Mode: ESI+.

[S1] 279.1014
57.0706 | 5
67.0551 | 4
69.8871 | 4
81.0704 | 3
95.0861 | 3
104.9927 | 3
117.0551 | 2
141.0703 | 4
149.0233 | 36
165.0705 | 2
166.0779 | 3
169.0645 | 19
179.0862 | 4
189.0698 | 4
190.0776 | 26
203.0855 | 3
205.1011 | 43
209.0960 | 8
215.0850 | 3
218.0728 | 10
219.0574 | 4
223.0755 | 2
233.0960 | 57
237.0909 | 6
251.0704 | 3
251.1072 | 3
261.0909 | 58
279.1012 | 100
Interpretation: Likely formula C18H14O3 ([M+H]+, ion C18H15O3+). Confidence 0.99. Collision energy 27.5.
Peak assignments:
  279.1012 C18H15O3+ (precursor)
  261.0909 C18H13O2+ loss of H2O
  251.1072 C17H15O2+ loss of CO
  251.0704 C16H11O3+ loss of C2H4
  237.0909 C16H13O2+ loss of C2H2O
  233.0960 C17H13O+ loss of CH2O2
  223.0755 C15H11O2+ loss of C3H4O
  218.0728 C16H10O+•
  215.0850 C17H11+ loss of CH2O2 + H2O
  209.0960 C15H13O+ loss of C3H2O2
  205.1011 C16H13+ loss of C2H2O3
  203.0855 C16H11+ loss of C2H4O3
  190.0776 C15H10+•
  189.0698 C15H9+ loss of C3H6O3
  179.0862 C14H11+ loss of C4H4O3
  169.0645 C12H9O+ loss of C6H6O2
  165.0705 C13H9+ loss of C5H6O3
  149.0233 C8H5O3+ loss of C10H10
  141.0703 C11H9+ loss of C7H6O3
  81.0704 C6H9+ loss of C12H6O3
  67.0551 C5H7+
Structure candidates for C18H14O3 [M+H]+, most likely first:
  Dihydrotanshinone i, Cc1cccc2c3c(ccc12)C1=C(C(=O)C3=O)C(C)CO1 (0.13)
  something else (0.87)

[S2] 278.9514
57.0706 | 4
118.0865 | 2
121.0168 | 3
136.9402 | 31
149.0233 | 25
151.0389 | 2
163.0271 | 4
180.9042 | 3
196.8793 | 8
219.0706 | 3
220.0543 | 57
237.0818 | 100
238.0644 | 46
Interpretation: No confident match or formula. Collision energy 27.5.

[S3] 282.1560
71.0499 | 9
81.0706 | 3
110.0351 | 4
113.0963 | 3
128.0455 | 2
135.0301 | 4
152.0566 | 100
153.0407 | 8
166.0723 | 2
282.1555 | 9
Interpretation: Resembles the [M+H]+ spectrum of Omaciclovir (Nc1nc(=O)c2ncn(CC(CO)CCO)c2[nH]1, m/z 254.1248); the precursor differs by +C2H4. (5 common, 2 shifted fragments) That gives C12H19N5O3 ([M+H]+). The formula is firmer than the structure. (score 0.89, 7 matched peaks). Collision energy 27.5.
Peak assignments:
  282.1555 C12H20N5O3+ (precursor)
  153.0407 C5H5N4O2+ loss of C7H15NO
  152.0566 C5H6N5O+ loss of C7H14O2
  135.0301 C5H3N4O+ loss of C7H17NO2
  128.0455 C4H6N3O2+ loss of C8H14N2O
  113.0963 C7H13O+ loss of C5H7N5O2
  110.0351 C4H4N3O+ loss of C8H16N2O2
  71.0499 C4H7O+

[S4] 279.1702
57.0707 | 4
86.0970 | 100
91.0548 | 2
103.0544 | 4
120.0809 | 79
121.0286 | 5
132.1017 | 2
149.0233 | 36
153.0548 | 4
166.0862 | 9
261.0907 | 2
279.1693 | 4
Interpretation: C15H22N2O3, [M+H]+: H-Leu-Phe-OH or an isomer (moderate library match). CC(C)CC(N)C(=O)NC(Cc1ccccc1)C(=O)O. (Organic acids and derivatives / Carboxylic acids and derivatives). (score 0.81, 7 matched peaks). Collision energy 27.5.
Peak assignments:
  279.1693 C15H23N2O3+ (precursor)
  166.0862 C9H12NO2+ loss of C6H11NO
  149.0233 C8H5O3+ loss of C7H18N2
  121.0286 C7H5O2+ loss of C8H18N2O
  120.0809 C8H10N+ loss of C7H13NO3
  103.0544 C8H7+ loss of C7H16N2O3
  86.0970 C5H12N+ loss of C10H11NO3

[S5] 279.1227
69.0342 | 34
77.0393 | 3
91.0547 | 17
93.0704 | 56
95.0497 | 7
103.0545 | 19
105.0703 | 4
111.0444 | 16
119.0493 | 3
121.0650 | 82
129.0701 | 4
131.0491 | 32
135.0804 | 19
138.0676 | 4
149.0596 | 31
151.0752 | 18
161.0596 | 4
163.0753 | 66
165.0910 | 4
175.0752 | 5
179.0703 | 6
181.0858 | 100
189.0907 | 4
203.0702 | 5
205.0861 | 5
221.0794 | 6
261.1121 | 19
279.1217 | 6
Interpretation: Composition C15H19O5+; not identified further. Confidence 1.00. Collision energy 27.5.
Peak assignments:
  279.1217 C15H19O5+ (precursor)
  261.1121 C15H17O4+ loss of H2O
  205.0861 C12H13O3+ loss of C3H6O2
  203.0702 C12H11O3+ loss of C3H8O2
  181.0858 C10H13O3+ loss of C5H6O2
  179.0703 C10H11O3+ loss of C5H8O2
  175.0752 C11H11O2+ loss of C4H8O3
  165.0910 C10H13O2+ loss of C5H6O3
  163.0753 C10H11O2+ loss of C5H8O3
  151.0752 C9H11O2+ loss of C6H8O3
  149.0596 C9H9O2+ loss of C6H10O3
  135.0804 C9H11O+ loss of C6H8O4
  131.0491 C9H7O+ loss of C6H12O4
  121.0650 C8H9O+ loss of C7H10O4
  111.0444 C6H7O2+ loss of C9H12O3
  105.0703 C8H9+ loss of C7H10O5
  103.0545 C8H7+ loss of C7H12O5
  95.0497 C6H7O+ loss of C9H12O4
  93.0704 C7H9+ loss of C8H10O5
  91.0547 C7H7+ loss of C8H12O5
  69.0342 C4H5O+

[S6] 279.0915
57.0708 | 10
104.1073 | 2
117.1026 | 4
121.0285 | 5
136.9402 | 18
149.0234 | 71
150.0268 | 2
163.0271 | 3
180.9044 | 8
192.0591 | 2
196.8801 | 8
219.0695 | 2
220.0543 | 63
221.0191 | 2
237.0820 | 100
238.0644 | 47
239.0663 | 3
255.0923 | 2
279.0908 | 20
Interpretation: No annotation. Collision energy 27.5.

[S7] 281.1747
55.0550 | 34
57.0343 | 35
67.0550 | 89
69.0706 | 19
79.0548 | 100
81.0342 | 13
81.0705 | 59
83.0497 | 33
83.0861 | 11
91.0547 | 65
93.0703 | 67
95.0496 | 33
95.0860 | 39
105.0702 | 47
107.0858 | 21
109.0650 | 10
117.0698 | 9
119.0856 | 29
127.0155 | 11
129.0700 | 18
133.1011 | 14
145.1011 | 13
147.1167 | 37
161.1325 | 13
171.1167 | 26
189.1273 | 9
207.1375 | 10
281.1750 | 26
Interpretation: Composition C16H25O4+; not identified further. Confidence 1.00. Collision energy 27.5.
Peak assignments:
  281.1750 C16H25O4+ (precursor)
  207.1375 C13H19O2+ loss of C3H6O2
  189.1273 C13H17O+ loss of C3H8O3
  171.1167 C13H15+ loss of C3H10O4
  161.1325 C12H17+ loss of C4H8O4
  147.1167 C11H15+ loss of C5H10O4
  145.1011 C11H13+ loss of C5H12O4
  133.1011 C10H13+ loss of C6H12O4
  129.0700 C10H9+ loss of C6H16O4
  119.0856 C9H11+ loss of C7H14O4
  117.0698 C9H9+ loss of C7H16O4
  109.0650 C7H9O+ loss of C9H16O3
  107.0858 C8H11+ loss of C8H14O4
  105.0702 C8H9+ loss of C8H16O4
  95.0860 C7H11+ loss of C9H14O4
  95.0496 C6H7O+ loss of C10H18O3
  93.0703 C7H9+ loss of C9H16O4
  91.0547 C7H7+ loss of C9H18O4
  83.0861 C6H11+ loss of C10H14O4
  83.0497 C5H7O+ loss of C11H18O3
  81.0705 C6H9+
  81.0342 C5H5O+
  79.0548 C6H7+
  69.0706 C5H9+
  67.0550 C5H7+
  57.0343 C3H5O+
  55.0550 C4H7+

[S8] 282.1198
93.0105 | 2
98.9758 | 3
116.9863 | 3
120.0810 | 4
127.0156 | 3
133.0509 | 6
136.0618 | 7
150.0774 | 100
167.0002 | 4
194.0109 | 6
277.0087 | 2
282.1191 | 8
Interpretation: Composition C11H16N5O4+; not identified further. Likely class: Purine nucleosides. Confidence 0.99. Collision energy 27.5.
Peak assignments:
  282.1191 C11H16N5O4+ (precursor)
  150.0774 C6H8N5+ loss of C5H8O4
  136.0618 C5H6N5+ loss of C6H10O4
  133.0509 C6H5N4+ loss of C5H11NO4
  120.0810 C8H10N+ loss of C3H6N4O4

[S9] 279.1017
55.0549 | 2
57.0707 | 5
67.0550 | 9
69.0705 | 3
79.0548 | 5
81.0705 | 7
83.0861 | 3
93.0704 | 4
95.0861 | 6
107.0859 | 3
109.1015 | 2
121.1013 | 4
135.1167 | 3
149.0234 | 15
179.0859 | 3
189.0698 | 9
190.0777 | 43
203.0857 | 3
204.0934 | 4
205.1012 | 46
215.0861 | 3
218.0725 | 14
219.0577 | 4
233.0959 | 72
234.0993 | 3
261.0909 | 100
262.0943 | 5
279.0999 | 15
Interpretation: Likely formula C18H14O3 ([M+H]+, ion C18H15O3+). Confidence 0.99. Collision energy 27.5.
Peak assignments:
  279.0999 C18H15O3+ (precursor)
  261.0909 C18H13O2+ loss of H2O
  233.0959 C17H13O+ loss of CH2O2
  218.0725 C16H10O+•
  205.1012 C16H13+ loss of C2H2O3
  190.0777 C15H10+•
  189.0698 C15H9+ loss of C3H6O3
  149.0234 C8H5O3+ loss of C10H10
  93.0704 C7H9+ loss of C11H6O3
  81.0705 C6H9+ loss of C12H6O3
  79.0548 C6H7+
  67.0550 C5H7+
Structure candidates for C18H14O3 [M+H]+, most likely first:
  Dihydrotanshinone i, Cc1cccc2c3c(ccc12)C1=C(C(=O)C3=O)C(C)CO1 (0.13)
  something else (0.87)

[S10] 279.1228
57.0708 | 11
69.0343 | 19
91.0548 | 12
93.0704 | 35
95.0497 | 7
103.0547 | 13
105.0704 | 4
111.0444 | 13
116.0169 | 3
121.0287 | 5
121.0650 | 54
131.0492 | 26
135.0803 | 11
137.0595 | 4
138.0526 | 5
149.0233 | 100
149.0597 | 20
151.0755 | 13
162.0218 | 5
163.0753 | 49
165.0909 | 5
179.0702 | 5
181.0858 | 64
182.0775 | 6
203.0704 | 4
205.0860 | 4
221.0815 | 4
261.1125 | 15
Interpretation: Composition C15H19O5+; not identified further. Confidence 1.00. Collision energy 27.5.
Peak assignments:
  261.1125 C15H17O4+ loss of H2O
  205.0860 C12H13O3+ loss of C3H6O2
  203.0704 C12H11O3+ loss of C3H8O2
  181.0858 C10H13O3+ loss of C5H6O2
  179.0702 C10H11O3+ loss of C5H8O2
  165.0909 C10H13O2+ loss of C5H6O3
  163.0753 C10H11O2+ loss of C5H8O3
  151.0755 C9H11O2+ loss of C6H8O3
  149.0597 C9H9O2+ loss of C6H10O3
  149.0233 C8H5O3+ loss of C7H14O2
  137.0595 C8H9O2+ loss of C7H10O3
  135.0803 C9H11O+ loss of C6H8O4
  131.0492 C9H7O+ loss of C6H12O4
  121.0650 C8H9O+ loss of C7H10O4
  121.0287 C7H5O2+ loss of C8H14O3
  111.0444 C6H7O2+ loss of C9H12O3
  103.0547 C8H7+ loss of C7H12O5
  95.0497 C6H7O+ loss of C9H12O4
  93.0704 C7H9+ loss of C8H10O5
  91.0548 C7H7+ loss of C8H12O5
  69.0343 C4H5O+
  57.0708 C4H9+

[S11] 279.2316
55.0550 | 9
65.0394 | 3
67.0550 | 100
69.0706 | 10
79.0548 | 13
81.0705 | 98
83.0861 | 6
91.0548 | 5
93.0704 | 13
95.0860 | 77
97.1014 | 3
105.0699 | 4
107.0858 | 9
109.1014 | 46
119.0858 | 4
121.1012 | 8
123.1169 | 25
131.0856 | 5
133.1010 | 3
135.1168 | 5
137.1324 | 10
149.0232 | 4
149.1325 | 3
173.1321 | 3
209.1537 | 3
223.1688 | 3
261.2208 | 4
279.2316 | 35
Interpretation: Composition C18H31O2+; not identified further. Likely class: Fatty Acyls. Confidence 1.00. Collision energy 27.5.
Peak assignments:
  279.2316 C18H31O2+ (precursor)
  137.1324 C10H17+ loss of C8H14O2
  135.1168 C10H15+ loss of C8H16O2
  131.0856 C10H11+ loss of C8H20O2
  123.1169 C9H15+ loss of C9H16O2
  121.1012 C9H13+ loss of C9H18O2
  109.1014 C8H13+ loss of C10H18O2
  107.0858 C8H11+ loss of C10H20O2
  95.0860 C7H11+ loss of C11H20O2
  93.0704 C7H9+ loss of C11H22O2
  91.0548 C7H7+ loss of C11H24O2
  83.0861 C6H11+ loss of C12H20O2
  81.0705 C6H9+ loss of C12H22O2
  79.0548 C6H7+
  69.0706 C5H9+
  67.0550 C5H7+
  55.0550 C4H7+

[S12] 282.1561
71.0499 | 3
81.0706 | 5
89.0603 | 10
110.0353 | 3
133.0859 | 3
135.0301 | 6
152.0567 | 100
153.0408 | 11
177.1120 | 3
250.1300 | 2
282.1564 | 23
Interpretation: Likely formula C12H19N5O3 ([M+H]+, ion C12H20N5O3+). Likely class: Imidazopyrimidines. Confidence 0.98. Collision energy 27.5.
Peak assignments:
  282.1564 C12H20N5O3+ (precursor)
  153.0408 C5H5N4O2+ loss of C7H15NO
  152.0567 C5H6N5O+ loss of C7H14O2
  135.0301 C5H3N4O+ loss of C7H17NO2
  81.0706 C6H9+

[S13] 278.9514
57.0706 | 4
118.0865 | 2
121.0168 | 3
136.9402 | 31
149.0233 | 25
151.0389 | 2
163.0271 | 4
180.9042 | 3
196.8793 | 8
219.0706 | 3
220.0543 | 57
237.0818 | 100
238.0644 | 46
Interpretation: Unknown. Collision energy 27.5.

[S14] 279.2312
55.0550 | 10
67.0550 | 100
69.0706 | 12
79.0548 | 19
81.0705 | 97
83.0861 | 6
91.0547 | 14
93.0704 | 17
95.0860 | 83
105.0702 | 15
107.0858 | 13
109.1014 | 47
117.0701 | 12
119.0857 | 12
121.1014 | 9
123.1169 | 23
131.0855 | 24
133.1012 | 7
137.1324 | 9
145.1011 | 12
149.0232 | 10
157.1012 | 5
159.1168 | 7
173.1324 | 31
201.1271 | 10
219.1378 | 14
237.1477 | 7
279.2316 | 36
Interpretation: Composition C18H31O2+; not identified further. Likely class: Fatty Acyls. Confidence 1.00. Collision energy 27.5.
Peak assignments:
  279.2316 C18H31O2+ (precursor)
  145.1011 C11H13+ loss of C7H18O2
  137.1324 C10H17+ loss of C8H14O2
  133.1012 C10H13+ loss of C8H18O2
  131.0855 C10H11+ loss of C8H20O2
  123.1169 C9H15+ loss of C9H16O2
  121.1014 C9H13+ loss of C9H18O2
  119.0857 C9H11+ loss of C9H20O2
  117.0701 C9H9+ loss of C9H22O2
  109.1014 C8H13+ loss of C10H18O2
  107.0858 C8H11+ loss of C10H20O2
  105.0702 C8H9+ loss of C10H22O2
  95.0860 C7H11+ loss of C11H20O2
  93.0704 C7H9+ loss of C11H22O2
  91.0547 C7H7+ loss of C11H24O2
  83.0861 C6H11+ loss of C12H20O2
  81.0705 C6H9+ loss of C12H22O2
  79.0548 C6H7+
  69.0706 C5H9+
  67.0550 C5H7+
  55.0550 C4H7+

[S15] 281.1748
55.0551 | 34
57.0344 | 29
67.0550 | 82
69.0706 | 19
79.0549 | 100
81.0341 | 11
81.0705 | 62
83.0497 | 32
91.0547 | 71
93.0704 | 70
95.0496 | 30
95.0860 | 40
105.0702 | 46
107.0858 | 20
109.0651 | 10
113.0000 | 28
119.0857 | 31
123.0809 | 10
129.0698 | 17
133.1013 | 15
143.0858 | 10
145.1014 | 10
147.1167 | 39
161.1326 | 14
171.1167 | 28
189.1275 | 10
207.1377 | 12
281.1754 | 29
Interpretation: Composition C16H25O4+; not identified further. Confidence 1.00. Collision energy 27.5.
Peak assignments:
  281.1754 C16H25O4+ (precursor)
  207.1377 C13H19O2+ loss of C3H6O2
  189.1275 C13H17O+ loss of C3H8O3
  171.1167 C13H15+ loss of C3H10O4
  161.1326 C12H17+ loss of C4H8O4
  147.1167 C11H15+ loss of C5H10O4
  145.1014 C11H13+ loss of C5H12O4
  143.0858 C11H11+ loss of C5H14O4
  133.1013 C10H13+ loss of C6H12O4
  129.0698 C10H9+ loss of C6H16O4
  123.0809 C8H11O+ loss of C8H14O3
  119.0857 C9H11+ loss of C7H14O4
  109.0651 C7H9O+ loss of C9H16O3
  107.0858 C8H11+ loss of C8H14O4
  105.0702 C8H9+ loss of C8H16O4
  95.0860 C7H11+ loss of C9H14O4
  95.0496 C6H7O+ loss of C10H18O3
  93.0704 C7H9+ loss of C9H16O4
  91.0547 C7H7+ loss of C9H18O4
  83.0497 C5H7O+ loss of C11H18O3
  81.0705 C6H9+
  81.0341 C5H5O+
  79.0549 C6H7+
  69.0706 C5H9+
  67.0550 C5H7+
  57.0344 C3H5O+
  55.0551 C4H7+

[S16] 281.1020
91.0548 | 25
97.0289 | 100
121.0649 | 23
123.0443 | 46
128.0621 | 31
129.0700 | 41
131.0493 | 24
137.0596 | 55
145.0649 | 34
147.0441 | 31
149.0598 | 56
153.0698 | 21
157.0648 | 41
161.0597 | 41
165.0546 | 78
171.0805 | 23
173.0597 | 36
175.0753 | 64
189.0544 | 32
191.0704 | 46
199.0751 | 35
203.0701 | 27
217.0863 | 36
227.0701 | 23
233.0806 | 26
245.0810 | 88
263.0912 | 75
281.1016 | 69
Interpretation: Composition C14H17O6+; not identified further. Confidence 1.00. Collision energy 27.5.
Peak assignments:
  281.1016 C14H17O6+ (precursor)
  263.0912 C14H15O5+ loss of H2O
  245.0810 C14H13O4+ loss of 2 H2O
  233.0806 C13H13O4+ loss of CH4O2
  227.0701 C14H11O3+ loss of 3 H2O
  217.0863 C13H13O3+ loss of CH2O2 + H2O
  203.0701 C12H11O3+ loss of C2H6O3
  199.0751 C13H11O2+ loss of CH6O4
  191.0704 C11H11O3+ loss of C3H6O3
  189.0544 C11H9O3+ loss of C3H8O3
  175.0753 C11H11O2+ loss of C3H6O4
  173.0597 C11H9O2+ loss of C3H8O4
  171.0805 C12H11O+ loss of C2H6O5
  165.0546 C9H9O3+ loss of C5H8O3
  161.0597 C10H9O2+ loss of C4H8O4
  157.0648 C11H9O+ loss of C3H8O5
  153.0698 C12H9+ loss of C2H8O6
  149.0598 C9H9O2+ loss of C5H8O4
  147.0441 C9H7O2+ loss of C5H10O4
  145.0649 C10H9O+ loss of C4H8O5
  137.0596 C8H9O2+ loss of C6H8O4
  131.0493 C9H7O+ loss of C5H10O5
  129.0700 C10H9+ loss of C4H8O6
  128.0621 C10H8+•
  123.0443 C7H7O2+ loss of C7H10O4
  121.0649 C8H9O+ loss of C6H8O5
  97.0289 C5H5O2+ loss of C9H12O4
  91.0548 C7H7+ loss of C7H10O6

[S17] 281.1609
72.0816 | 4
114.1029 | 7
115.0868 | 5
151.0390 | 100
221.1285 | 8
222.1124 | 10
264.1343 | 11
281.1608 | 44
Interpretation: Likely formula C13H20N4O3 ([M+H]+, ion C13H21N4O3+). Confidence 0.97. Collision energy 27.5.
Peak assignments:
  281.1608 C13H21N4O3+ (precursor)
  264.1343 C13H18N3O3+ loss of NH3
  222.1124 C12H16NO3+ loss of CH5N3
  221.1285 C12H17N2O2+ loss of CH4N2O
  151.0390 C8H7O3+ loss of C5H14N4
  115.0868 C5H11N2O+ loss of C8H10N2O2
  114.1029 C5H12N3+ loss of C8H9NO3
  72.0816 C4H10N+
Structure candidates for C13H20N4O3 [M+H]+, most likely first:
  COc1cc(C(=O)NCCCCNC(=N)N)ccc1O (in silico) (0.10)
  something else (0.90)

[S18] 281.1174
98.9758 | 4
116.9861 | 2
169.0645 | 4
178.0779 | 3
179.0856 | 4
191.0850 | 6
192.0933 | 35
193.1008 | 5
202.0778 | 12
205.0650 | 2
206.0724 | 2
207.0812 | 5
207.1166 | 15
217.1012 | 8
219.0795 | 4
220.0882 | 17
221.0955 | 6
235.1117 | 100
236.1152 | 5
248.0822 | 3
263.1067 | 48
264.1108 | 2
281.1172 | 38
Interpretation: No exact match. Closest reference: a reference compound, C=C1COc2c1c(O)c(O)c1c2ccc2c(C)cccc21 ([M+H]+ 279.1016), shifted by +2.0157 (+H2). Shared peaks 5, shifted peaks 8. That gives C18H16O3 ([M+H]+). The formula is firmer than the structure. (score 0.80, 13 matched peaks). Collision energy 27.5.
Peak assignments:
  281.1172 C18H17O3+ (precursor)
  263.1067 C18H15O2+ loss of H2O
  235.1117 C17H15O+ loss of CH2O2
  220.0882 C16H12O+•
  217.1012 C17H13+ loss of CH2O2 + H2O
  207.1166 C16H15+ loss of C2H2O3
  202.0778 C16H10+•
  192.0933 C15H12+•
  191.0850 C15H11+ loss of C3H6O3
  179.0856 C14H11+ loss of C4H6O3
  169.0645 C12H9O+ loss of C6H8O2

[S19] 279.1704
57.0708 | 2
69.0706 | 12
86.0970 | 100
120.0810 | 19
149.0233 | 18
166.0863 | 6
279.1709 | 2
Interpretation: Likely formula C15H22N2O3 ([M+H]+, ion C15H23N2O3+). Likely class: Carboxylic acids and derivatives. Confidence 1.00. Collision energy 27.5.
Peak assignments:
  279.1709 C15H23N2O3+ (precursor)
  166.0863 C9H12NO2+ loss of C6H11NO
  149.0233 C8H5O3+ loss of C7H18N2
  120.0810 C8H10N+ loss of C7H13NO3
  86.0970 C5H12N+ loss of C10H11NO3
  69.0706 C5H9+
Structure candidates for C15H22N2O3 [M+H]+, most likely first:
  H-Ile-Phe, CCC(C)C(N)C(=O)NC(Cc1ccccc1)C(=O)O (0.17)
  H-Leu-Phe-OH, CC(C)CC(N)C(=O)NC(Cc1ccccc1)C(=O)O (0.06)
  something else (0.77)

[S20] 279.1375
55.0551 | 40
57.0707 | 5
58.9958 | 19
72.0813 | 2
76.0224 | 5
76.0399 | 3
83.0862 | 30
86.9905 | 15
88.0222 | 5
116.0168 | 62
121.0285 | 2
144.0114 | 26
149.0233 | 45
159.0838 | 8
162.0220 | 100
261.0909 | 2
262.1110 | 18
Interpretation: Composition C11H23N2O4S+; not identified further. Likely class: Carboxylic acids and derivatives. Confidence 0.99. Collision energy 27.5.
Peak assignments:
  262.1110 C11H20NO4S+ loss of NH3
  162.0220 C5H8NO3S+ loss of C6H15NO
  159.0838 C8H15OS+ loss of C3H8N2O3
  149.0233 C8H5O3+ loss of C3H18N2OS
  144.0114 C5H6NO2S+ loss of C6H17NO2
  116.0168 C4H6NOS+ loss of C7H17NO3
  88.0222 C3H6NS+ loss of C8H17NO4
  86.9905 C3H3OS+ loss of C8H20N2O3
  83.0862 C6H11+ loss of C5H12N2O4S
  76.0224 C2H6NS+
  58.9958 C2H3S+
  57.0707 C4H9+
  55.0551 C4H7+

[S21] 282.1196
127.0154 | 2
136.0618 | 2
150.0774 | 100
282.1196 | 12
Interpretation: Composition C11H16N5O4+; not identified further. Likely class: Purine nucleosides. Confidence 0.99. Collision energy 27.5.
Peak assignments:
  282.1196 C11H16N5O4+ (precursor)
  150.0774 C6H8N5+ loss of C5H8O4

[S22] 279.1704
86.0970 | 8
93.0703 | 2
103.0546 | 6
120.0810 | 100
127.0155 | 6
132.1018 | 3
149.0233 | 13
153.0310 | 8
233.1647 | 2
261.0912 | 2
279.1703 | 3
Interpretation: Tentative: H-Phe-Leu-OH (C15H22N2O3, [M+H]+), CC(C)CC(NC(=O)C(N)Cc1ccccc1)C(=O)O, or a close isomer. Alternative with the same formula: Phenylalanylisoleucine (CCC(C)C(NC(=O)C(N)Cc1ccccc1)C(=O)O). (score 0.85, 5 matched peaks). Collision energy 27.5.
Peak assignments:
  279.1703 C15H23N2O3+ (precursor)
  233.1647 C14H21N2O+ loss of CH2O2
  132.1018 C6H14NO2+ loss of C9H9NO
  120.0810 C8H10N+ loss of C7H13NO3
  103.0546 C8H7+ loss of C7H16N2O3
  86.0970 C5H12N+ loss of C10H11NO3

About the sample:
Organism listed for the study: Scutellaria barbata
Acquired on: Q Exactive
Study: Reference metabolome of Scutellaria barbata, several tissues, redundant spectra removed
